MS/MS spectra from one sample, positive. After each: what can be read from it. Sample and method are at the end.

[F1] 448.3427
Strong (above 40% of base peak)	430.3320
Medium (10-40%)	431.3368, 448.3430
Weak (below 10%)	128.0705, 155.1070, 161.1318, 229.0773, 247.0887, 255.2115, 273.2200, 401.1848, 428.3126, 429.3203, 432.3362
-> Ion formula C27H46NO4+; adduct and structure open. Class: Steroids and steroid derivatives. Estimated probability 1.00. Retention time: 205 s.
Peak formulas, by exact mass: m/z 448.3430 precursor | m/z 430.3320 C27H44NO3+ (H2O lost) | m/z 128.0705 C6H10NO2+

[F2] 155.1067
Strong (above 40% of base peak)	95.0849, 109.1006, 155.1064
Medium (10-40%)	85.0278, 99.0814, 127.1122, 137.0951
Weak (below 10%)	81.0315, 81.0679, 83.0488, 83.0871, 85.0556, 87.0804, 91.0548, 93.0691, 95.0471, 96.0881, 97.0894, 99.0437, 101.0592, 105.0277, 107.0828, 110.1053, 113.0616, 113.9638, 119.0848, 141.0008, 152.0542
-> Ion formula C9H15O2+; adduct and structure open. Estimated probability 1.00. Retention time: 206 s.
Peak formulas, by exact mass: m/z 155.1064 precursor | m/z 137.0951 C9H13O+ (H2O lost) | m/z 127.1122 C8H15O+ (CO lost) | m/z 119.0848 C9H11+ (2 H2O lost) | m/z 109.1006 C8H13+ (CH2O2 lost) | m/z 101.0592 C5H9O2+ (C4H6 lost) | m/z 99.0437 C5H7O2+ (C4H8 lost) | m/z 95.0849 C7H11+ (C2H4O2 lost) | m/z 93.0691 C7H9+ (C2H6O2 lost) | m/z 91.0548 C7H7+ (C2H8O2 lost) | m/z 87.0804 C5H11O+ (C4H4O lost) | m/z 85.0278 C4H5O2+ (C5H10 lost)

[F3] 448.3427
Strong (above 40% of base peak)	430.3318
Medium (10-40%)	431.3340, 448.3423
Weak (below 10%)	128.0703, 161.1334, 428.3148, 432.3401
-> Ion formula C27H46NO4+; adduct and structure open. Class: Steroids and steroid derivatives. Estimated probability 1.00. Retention time: 207 s.
Peak formulas, by exact mass: m/z 448.3423 precursor | m/z 430.3318 C27H44NO3+ (H2O lost)

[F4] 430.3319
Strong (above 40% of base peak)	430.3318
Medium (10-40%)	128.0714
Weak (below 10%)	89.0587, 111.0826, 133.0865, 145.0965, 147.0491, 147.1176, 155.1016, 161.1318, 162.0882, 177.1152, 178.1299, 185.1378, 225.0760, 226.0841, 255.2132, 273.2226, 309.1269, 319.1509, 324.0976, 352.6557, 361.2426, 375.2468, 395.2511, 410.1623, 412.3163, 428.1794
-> Ion formula C27H44NO3+; adduct and structure open. Estimated probability 0.96. Retention time: 213 s.
Peak formulas, by exact mass: m/z 430.3318 precursor | m/z 177.1152 C11H15NO+• | m/z 161.1318 C12H17+ | m/z 147.1176 C11H15+ | m/z 128.0714 C6H10NO2+

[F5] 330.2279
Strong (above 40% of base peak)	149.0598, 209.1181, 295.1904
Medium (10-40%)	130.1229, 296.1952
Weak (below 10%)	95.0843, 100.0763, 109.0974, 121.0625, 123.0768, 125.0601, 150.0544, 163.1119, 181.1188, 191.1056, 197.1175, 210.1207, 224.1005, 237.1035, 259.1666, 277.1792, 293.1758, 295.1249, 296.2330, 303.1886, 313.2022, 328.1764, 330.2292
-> C17H32NO5+; most likely C17H28O5 as [M+NH4]+. No structure assigned. Estimated probability 0.94. Retention time: 223 s.
Peak formulas, by exact mass: m/z 330.2292 precursor | m/z 295.1904 C17H27O4+ (H2O + NH3 lost) | m/z 277.1792 C17H25O3+ (2 H2O + NH3 lost) | m/z 197.1175 C11H17O3+ (C6H15NO2 lost) | m/z 163.1119 C11H15O+ (C6H17NO4 lost) | m/z 149.0598 C9H9O2+ (C8H23NO3 lost) | m/z 125.0601 C7H9O2+

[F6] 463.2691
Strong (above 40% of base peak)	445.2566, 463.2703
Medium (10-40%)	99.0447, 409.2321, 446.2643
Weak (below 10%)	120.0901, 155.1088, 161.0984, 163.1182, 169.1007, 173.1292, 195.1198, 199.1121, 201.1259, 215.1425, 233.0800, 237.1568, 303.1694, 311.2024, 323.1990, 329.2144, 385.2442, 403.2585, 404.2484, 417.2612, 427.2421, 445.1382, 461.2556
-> Ion formula C26H39O7+; adduct and structure open. Estimated probability 0.98. Retention time: 231 s.
Peak formulas, by exact mass: m/z 463.2703 precursor | m/z 446.2643 C26H38O6+• | m/z 445.2566 C26H37O6+ (H2O lost) | m/z 417.2612 C25H37O5+ (CH2O2 lost) | m/z 233.0800 C13H13O4+ | m/z 215.1425 C15H19O+ | m/z 199.1121 C14H15O+ | m/z 169.1007 C13H13+ | m/z 99.0447 C5H7O2+

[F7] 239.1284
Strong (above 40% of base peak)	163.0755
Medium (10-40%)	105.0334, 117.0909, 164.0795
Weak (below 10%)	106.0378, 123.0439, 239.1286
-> C13H19O4+; most likely C13H18O4 as [M+H]+. No structure assigned. Class: Benzene and substituted derivatives. Estimated probability 1.00. Retention time: 237 s.
Peak formulas, by exact mass: m/z 239.1286 precursor | m/z 163.0755 C10H11O2+ (C3H8O2 lost) | m/z 117.0909 C6H13O2+ (C7H6O2 lost) | m/z 105.0334 C7H5O+ (C6H14O3 lost)
Ranked candidates for C13H18O4 [M+H]+: 30% 1-(2-hydroxypropoxy)propan-2-yl benzoate, CC(O)COCC(C)OC(=O)c1ccccc1 | 12% 3-(3-hydroxypropoxy)propyl benzoate, O=C(OCCCOCCCO)c1ccccc1 | 6% 2-(2-hydroxypropoxy)propyl benzoate, CC(O)COC(C)COC(=O)c1ccccc1 | 6% 1-(1-hydroxypropan-2-yloxy)propan-2-yl benzoate, CC(CO)OCC(C)OC(=O)c1ccccc1 | 3% 2-(1-hydroxypropan-2-yloxy)propyl benzoate, CC(CO)OC(C)COC(=O)c1ccccc1 | 43% not listed

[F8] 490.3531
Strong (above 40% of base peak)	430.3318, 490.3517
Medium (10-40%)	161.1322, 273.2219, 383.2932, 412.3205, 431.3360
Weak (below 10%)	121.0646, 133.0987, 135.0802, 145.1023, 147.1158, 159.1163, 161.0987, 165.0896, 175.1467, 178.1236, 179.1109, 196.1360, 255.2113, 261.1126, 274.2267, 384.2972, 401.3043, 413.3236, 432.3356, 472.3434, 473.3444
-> C29H48NO5+; most likely C29H47NO5 as [M+H]+. No structure assigned. Class: Steroids and steroid derivatives. Estimated probability 0.94. Retention time: 238 s.
Peak formulas, by exact mass: m/z 490.3517 precursor | m/z 472.3434 C29H46NO4+ (H2O lost) | m/z 430.3318 C27H44NO3+ (C2H4O2 lost) | m/z 412.3205 C27H42NO2+ (C2H6O3 lost) | m/z 401.3043 C26H41O3+ (C3H7NO2 lost) | m/z 383.2932 C26H39O2+ (C3H9NO3 lost) | m/z 273.2219 C19H29O+ | m/z 261.1126 C15H17O4+ | m/z 255.2113 C19H27+ | m/z 161.1322 C12H17+ | m/z 147.1158 C11H15+ | m/z 135.0802 C9H11O+ | m/z 121.0646 C8H9O+
Ranked candidates for C29H47NO5 [M+H]+: 15% CC(=O)OC1CC(CO)CNC12OC1CC3C4CCC5CC(O)CCC5(C)C4CCC3(C)C1C2C (in silico) | 3% CC(=O)OC1CCC2(C)C(CCC3C2CCC2(C)C3CC3OC4(NCC(CO)CC4O)C(C)C32)C1 (in silico) | 82% not listed

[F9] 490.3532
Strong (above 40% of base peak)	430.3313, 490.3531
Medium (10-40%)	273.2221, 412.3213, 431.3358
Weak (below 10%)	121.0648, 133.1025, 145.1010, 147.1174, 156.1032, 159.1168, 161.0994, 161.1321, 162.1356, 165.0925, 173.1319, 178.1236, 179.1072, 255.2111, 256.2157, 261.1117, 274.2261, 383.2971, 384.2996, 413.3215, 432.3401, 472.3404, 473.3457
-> C29H48NO5+; most likely C29H47NO5 as [M+H]+. No structure assigned. Class: Steroids and steroid derivatives. Estimated probability 0.94. Retention time: 239 s.
Peak formulas, by exact mass: m/z 490.3531 precursor | m/z 472.3404 C29H46NO4+ (H2O lost) | m/z 430.3313 C27H44NO3+ (C2H4O2 lost) | m/z 412.3213 C27H42NO2+ (C2H6O3 lost) | m/z 273.2221 C19H29O+ | m/z 255.2111 C19H27+ | m/z 161.1321 C12H17+ | m/z 147.1174 C11H15+ | m/z 121.0648 C8H9O+
Ranked candidates for C29H47NO5 [M+H]+: 15% CC(=O)OC1CC(CO)CNC12OC1CC3C4CCC5CC(O)CCC5(C)C4CCC3(C)C1C2C (in silico) | 3% CC(=O)OC1CCC2(C)C(CCC3C2CCC2(C)C3CC3OC4(NCC(CO)CC4O)C(C)C32)C1 (in silico) | 82% not listed

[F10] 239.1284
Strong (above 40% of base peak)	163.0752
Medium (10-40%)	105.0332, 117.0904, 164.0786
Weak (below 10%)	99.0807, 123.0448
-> C13H19O4+; most likely C13H18O4 as [M+H]+. No structure assigned. Estimated probability 1.00. Retention time: 239 s.
Peak formulas, by exact mass: m/z 163.0752 C10H11O2+ (C3H8O2 lost) | m/z 117.0904 C6H13O2+ (C7H6O2 lost) | m/z 105.0332 C7H5O+ (C6H14O3 lost)
Ranked candidates for C13H18O4 [M+H]+: 30% 1-(2-hydroxypropoxy)propan-2-yl benzoate, CC(O)COCC(C)OC(=O)c1ccccc1 | 12% 3-(3-hydroxypropoxy)propyl benzoate, O=C(OCCCOCCCO)c1ccccc1 | 6% 2-(2-hydroxypropoxy)propyl benzoate, CC(O)COC(C)COC(=O)c1ccccc1 | 6% 1-(1-hydroxypropan-2-yloxy)propan-2-yl benzoate, CC(CO)OCC(C)OC(=O)c1ccccc1 | 3% 2-(1-hydroxypropan-2-yloxy)propyl benzoate, CC(CO)OC(C)COC(=O)c1ccccc1 | 43% not listed

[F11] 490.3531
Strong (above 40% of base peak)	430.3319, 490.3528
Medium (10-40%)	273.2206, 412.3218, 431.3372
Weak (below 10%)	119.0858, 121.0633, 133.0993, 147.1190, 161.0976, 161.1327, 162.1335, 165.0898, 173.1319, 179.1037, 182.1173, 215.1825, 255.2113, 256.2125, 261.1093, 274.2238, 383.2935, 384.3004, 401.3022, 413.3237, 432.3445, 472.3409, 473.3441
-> Ion formula C29H48NO5+; adduct and structure open. Class: Steroids and steroid derivatives. Estimated probability 1.00. Retention time: 240 s.
Peak formulas, by exact mass: m/z 490.3528 precursor | m/z 472.3409 C29H46NO4+ (H2O lost) | m/z 430.3319 C27H44NO3+ (C2H4O2 lost) | m/z 412.3218 C27H42NO2+ (C2H6O3 lost) | m/z 383.2935 C26H39O2+ (C3H9NO3 lost) | m/z 273.2206 C19H29O+ | m/z 255.2113 C19H27+ | m/z 161.1327 C12H17+

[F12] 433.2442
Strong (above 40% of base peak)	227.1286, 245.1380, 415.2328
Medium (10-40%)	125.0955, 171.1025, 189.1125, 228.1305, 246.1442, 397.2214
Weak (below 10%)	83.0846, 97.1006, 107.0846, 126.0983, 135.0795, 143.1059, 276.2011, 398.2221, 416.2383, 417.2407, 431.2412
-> Tentative composition C21H37O9+. Retention time: 249 s.
Peak formulas, by exact mass: m/z 415.2328 C21H35O8+ (H2O lost) | m/z 397.2214 C21H33O7+ (2 H2O lost) | m/z 245.1380 C12H21O5+ (C9H16O4 lost) | m/z 189.1125 C9H17O4+ | m/z 125.0955 C8H13O+ | m/z 97.1006 C7H13+ | m/z 83.0846 C6H11+

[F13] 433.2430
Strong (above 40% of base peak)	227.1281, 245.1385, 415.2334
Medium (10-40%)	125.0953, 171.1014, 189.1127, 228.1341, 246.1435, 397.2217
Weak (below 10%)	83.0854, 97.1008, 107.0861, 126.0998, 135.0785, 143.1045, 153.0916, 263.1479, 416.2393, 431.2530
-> Tentative composition C21H37O9+. Retention time: 249 s.
Peak formulas, by exact mass: m/z 415.2334 C21H35O8+ (H2O lost) | m/z 397.2217 C21H33O7+ (2 H2O lost) | m/z 245.1385 C12H21O5+ (C9H16O4 lost) | m/z 227.1281 C12H19O4+ | m/z 189.1127 C9H17O4+ | m/z 171.1014 C9H15O3+ | m/z 153.0916 C9H13O2+ | m/z 125.0953 C8H13O+ | m/z 107.0861 C8H11+ | m/z 97.1008 C7H13+

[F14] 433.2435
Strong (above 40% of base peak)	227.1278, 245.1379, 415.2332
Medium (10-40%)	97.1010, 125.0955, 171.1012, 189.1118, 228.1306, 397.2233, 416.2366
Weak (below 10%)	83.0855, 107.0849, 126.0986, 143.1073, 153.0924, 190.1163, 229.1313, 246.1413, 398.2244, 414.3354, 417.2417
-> Tentative composition C21H37O9+. Retention time: 252 s.
Peak formulas, by exact mass: m/z 415.2332 C21H35O8+ (H2O lost) | m/z 397.2233 C21H33O7+ (2 H2O lost) | m/z 245.1379 C12H21O5+ (C9H16O4 lost) | m/z 227.1278 C12H19O4+ | m/z 189.1118 C9H17O4+ | m/z 171.1012 C9H15O3+ | m/z 125.0955 C8H13O+ | m/z 107.0849 C8H11+ | m/z 97.1010 C7H13+

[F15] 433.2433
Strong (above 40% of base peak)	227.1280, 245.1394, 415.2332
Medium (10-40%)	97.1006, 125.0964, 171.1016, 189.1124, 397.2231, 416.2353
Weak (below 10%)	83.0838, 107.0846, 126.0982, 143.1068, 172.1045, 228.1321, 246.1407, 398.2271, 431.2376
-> Tentative composition C21H37O9+. Retention time: 253 s.
Peak formulas, by exact mass: m/z 415.2332 C21H35O8+ (H2O lost) | m/z 397.2231 C21H33O7+ (2 H2O lost) | m/z 227.1280 C12H19O4+ | m/z 189.1124 C9H17O4+ | m/z 171.1016 C9H15O3+ | m/z 125.0964 C8H13O+ | m/z 97.1006 C7H13+

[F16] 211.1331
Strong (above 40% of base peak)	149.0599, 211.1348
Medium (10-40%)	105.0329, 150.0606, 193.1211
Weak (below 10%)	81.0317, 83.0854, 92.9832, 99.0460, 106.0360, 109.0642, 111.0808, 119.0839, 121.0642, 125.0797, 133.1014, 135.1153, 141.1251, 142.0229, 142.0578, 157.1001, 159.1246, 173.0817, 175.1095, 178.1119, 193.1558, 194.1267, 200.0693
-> Ion formula C12H19O3+; adduct and structure open. Estimated probability 0.98. Retention time: 255 s.
Peak formulas, by exact mass: m/z 211.1348 precursor | m/z 193.1211 C12H17O2+ (H2O lost) | m/z 157.1001 C12H13+ (3 H2O lost) | m/z 149.0599 C9H9O2+ (C3H10O lost) | m/z 133.1014 C10H13+ (C2H6O3 lost) | m/z 111.0808 C7H11O+ (C5H8O2 lost) | m/z 109.0642 C7H9O+ (C5H10O2 lost) | m/z 105.0329 C7H5O+ (C5H14O2 lost) | m/z 83.0854 C6H11+ (C6H8O3 lost)

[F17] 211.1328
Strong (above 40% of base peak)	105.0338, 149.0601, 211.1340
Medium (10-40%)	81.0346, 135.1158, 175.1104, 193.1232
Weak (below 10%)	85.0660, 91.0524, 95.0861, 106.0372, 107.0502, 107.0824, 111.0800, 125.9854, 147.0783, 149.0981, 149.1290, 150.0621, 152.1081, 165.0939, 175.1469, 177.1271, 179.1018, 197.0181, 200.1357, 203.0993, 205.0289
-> Ion formula C12H19O3+; adduct and structure open. Estimated probability 0.98. Retention time: 256 s.
Peak formulas, by exact mass: m/z 211.1340 precursor | m/z 149.0601 C9H9O2+ (C3H10O lost) | m/z 135.1158 C10H15+ (C2H4O3 lost) | m/z 111.0800 C7H11O+ (C5H8O2 lost) | m/z 105.0338 C7H5O+ (C5H14O2 lost) | m/z 95.0861 C7H11+ (C5H8O3 lost)

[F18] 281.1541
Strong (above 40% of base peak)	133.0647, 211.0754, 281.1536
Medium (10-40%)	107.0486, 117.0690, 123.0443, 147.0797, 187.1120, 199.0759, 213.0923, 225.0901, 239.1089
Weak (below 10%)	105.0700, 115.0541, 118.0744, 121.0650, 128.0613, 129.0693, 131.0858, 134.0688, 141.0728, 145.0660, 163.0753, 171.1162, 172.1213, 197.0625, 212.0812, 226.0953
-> Tentative composition C19H21O2+. Estimated probability 0.85. Retention time: 265 s.
Peak formulas, by exact mass: m/z 281.1536 precursor | m/z 225.0901 C15H13O2+ (C4H8 lost) | m/z 211.0754 C14H11O2+ (C5H10 lost) | m/z 199.0759 C13H11O2+ (C6H10 lost) | m/z 187.1120 C13H15O+ (C6H6O lost) | m/z 171.1162 C13H15+ (C6H6O2 lost) | m/z 163.0753 C10H11O2+ (C9H10 lost) | m/z 147.0797 C10H11O+ (C9H10O lost) | m/z 133.0647 C9H9O+ (C10H12O lost) | m/z 131.0858 C10H11+ (C9H10O2 lost) | m/z 129.0693 C10H9+ (C9H12O2 lost) | m/z 123.0443 C7H7O2+ (C12H14 lost) | m/z 121.0650 C8H9O+ (C11H12O lost) | m/z 117.0690 C9H9+ (C10H12O2 lost) | m/z 115.0541 C9H7+ (C10H14O2 lost) | m/z 107.0486 C7H7O+ (C12H14O lost) | m/z 105.0700 C8H9+ (C11H12O2 lost)

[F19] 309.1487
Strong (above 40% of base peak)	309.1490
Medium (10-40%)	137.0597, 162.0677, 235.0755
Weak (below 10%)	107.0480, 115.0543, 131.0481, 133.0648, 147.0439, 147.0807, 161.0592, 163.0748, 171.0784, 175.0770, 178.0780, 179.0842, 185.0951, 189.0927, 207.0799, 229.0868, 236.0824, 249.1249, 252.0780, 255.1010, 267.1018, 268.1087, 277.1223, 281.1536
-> Tentative composition C20H21O3+. Estimated probability 0.81. Retention time: 279 s.
Peak formulas, by exact mass: m/z 309.1490 precursor | m/z 281.1536 C19H21O2+ (CO lost) | m/z 277.1223 C19H17O2+ (CH4O lost) | m/z 268.1087 C17H16O3+• | m/z 267.1018 C17H15O3+ (C3H6 lost) | m/z 255.1010 C16H15O3+ (C4H6 lost) | m/z 252.0780 C16H12O3+• | m/z 236.0824 C16H12O2+• | m/z 235.0755 C16H11O2+ (C4H10O lost) | m/z 207.0799 C15H11O+ (C5H10O2 lost) | m/z 185.0951 C13H13O+ (C7H8O2 lost) | m/z 178.0780 C14H10+• | m/z 163.0748 C10H11O2+ (C10H10O lost) | m/z 162.0677 C10H10O2+• | m/z 161.0592 C10H9O2+ (C10H12O lost) | m/z 147.0807 C10H11O+ (C10H10O2 lost) | m/z 147.0439 C9H7O2+ (C11H14O lost) | m/z 137.0597 C8H9O2+ (C12H12O lost) | m/z 133.0648 C9H9O+ (C11H12O2 lost) | m/z 131.0481 C9H7O+ (C11H14O2 lost) | m/z 115.0543 C9H7+ (C11H14O3 lost)

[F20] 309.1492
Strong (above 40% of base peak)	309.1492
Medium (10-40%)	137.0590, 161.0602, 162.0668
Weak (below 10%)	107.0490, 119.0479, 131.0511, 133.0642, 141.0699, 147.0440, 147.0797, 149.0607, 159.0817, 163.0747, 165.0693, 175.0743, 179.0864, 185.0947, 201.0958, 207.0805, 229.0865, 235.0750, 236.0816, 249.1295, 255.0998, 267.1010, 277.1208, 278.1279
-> Ion formula C20H21O3+; adduct and structure open. Estimated probability 0.98. Retention time: 280 s.
Peak formulas, by exact mass: m/z 309.1492 precursor | m/z 277.1208 C19H17O2+ (CH4O lost) | m/z 267.1010 C17H15O3+ (C3H6 lost) | m/z 235.0750 C16H11O2+ (C4H10O lost) | m/z 229.0865 C14H13O3+ (C6H8 lost) | m/z 207.0805 C15H11O+ (C5H10O2 lost) | m/z 175.0743 C11H11O2+ (C9H10O lost) | m/z 165.0693 C13H9+ (C7H12O3 lost) | m/z 163.0747 C10H11O2+ (C10H10O lost) | m/z 162.0668 C10H10O2+• | m/z 161.0602 C10H9O2+ (C10H12O lost) | m/z 147.0797 C10H11O+ (C10H10O2 lost) | m/z 147.0440 C9H7O2+ (C11H14O lost) | m/z 141.0699 C11H9+ (C9H12O3 lost) | m/z 137.0590 C8H9O2+ (C12H12O lost) | m/z 133.0642 C9H9O+ (C11H12O2 lost) | m/z 107.0490 C7H7O+

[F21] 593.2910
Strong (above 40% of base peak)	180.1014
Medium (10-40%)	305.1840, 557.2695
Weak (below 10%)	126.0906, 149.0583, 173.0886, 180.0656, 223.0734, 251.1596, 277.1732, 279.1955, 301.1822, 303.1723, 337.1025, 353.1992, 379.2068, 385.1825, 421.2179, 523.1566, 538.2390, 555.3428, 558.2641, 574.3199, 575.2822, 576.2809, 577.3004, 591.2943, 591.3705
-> Best formula C27H39F2N8O3P as [M+H]+; not identified further. Retention time: 281 s.

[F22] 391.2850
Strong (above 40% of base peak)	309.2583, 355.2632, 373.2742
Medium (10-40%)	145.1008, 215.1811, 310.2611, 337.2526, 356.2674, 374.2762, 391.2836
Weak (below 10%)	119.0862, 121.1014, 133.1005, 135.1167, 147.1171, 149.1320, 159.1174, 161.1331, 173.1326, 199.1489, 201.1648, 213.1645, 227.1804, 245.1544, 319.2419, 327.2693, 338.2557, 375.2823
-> [M+H]+, C24H38O4, O=C(O)CCC(C)C1CCC2C3CCC4CC(O)CCC4(C)C3CC(=O)C12C, 12-Ketolithocholic acid [level 2]. Belongs to Steroids and steroid derivatives. Retention time: 297 s.
Peak formulas, by exact mass: m/z 391.2836 precursor | m/z 373.2742 C24H37O3+ (H2O lost) | m/z 355.2632 C24H35O2+ (2 H2O lost) | m/z 337.2526 C24H33O+ (3 H2O lost) | m/z 327.2693 C23H35O+ (CH2O2 + H2O lost) | m/z 319.2419 C24H31+ (H8O4 lost) | m/z 309.2583 C23H33+ (CH6O4 lost) | m/z 213.1645 C16H21+ (C8H18O4 lost) | m/z 161.1331 C12H17+ | m/z 149.1320 C11H17+ | m/z 145.1008 C11H13+

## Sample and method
Organism: Homo sapiens
Mass spectrometer: maXis
Study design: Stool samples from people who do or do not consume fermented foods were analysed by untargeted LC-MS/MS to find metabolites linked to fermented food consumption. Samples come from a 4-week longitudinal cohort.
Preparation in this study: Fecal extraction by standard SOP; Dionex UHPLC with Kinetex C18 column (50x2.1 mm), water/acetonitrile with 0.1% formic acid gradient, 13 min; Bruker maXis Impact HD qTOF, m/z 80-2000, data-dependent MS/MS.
Material: feces
Project: Danone fermentation study
Accession: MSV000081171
